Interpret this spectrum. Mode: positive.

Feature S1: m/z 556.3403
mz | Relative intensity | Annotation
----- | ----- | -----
91.055 | 74 | 
121.098 | 106 | 
171.888 | 85 | 
198.041 | 64 | 
227.207 | 71 | 
263.162 | 64 | C16H23O3+
279.213 | 76 | 
384.332 | 67 | 
387.292 | 87 | 
392.328 | 94 | 
415.318 | 177 | C27H43O3+ (loss of C2H8NO4P)
416.330 | 129 | 
454.966 | 74 | 
455.940 | 69 | 
477.224 | 67 | 
508.157 | 67 | 
513.873 | 101 | 
514.834 | 76 | 
538.324 | 180 | C29H49NO6P+ (loss of H2O)
539.334 | 78 | 
553.339 | 157 | 
556.341 | 999 | C29H51NO7P+ (precursor)
Call: Level 4: C29H51NO7P+. Observed at 544 s.

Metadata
Organism: Mus musculus
Acquired on: maXis
Preparation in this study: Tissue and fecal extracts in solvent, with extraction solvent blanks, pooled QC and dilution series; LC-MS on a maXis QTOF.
Data set: CalTech murine model autism study
Repository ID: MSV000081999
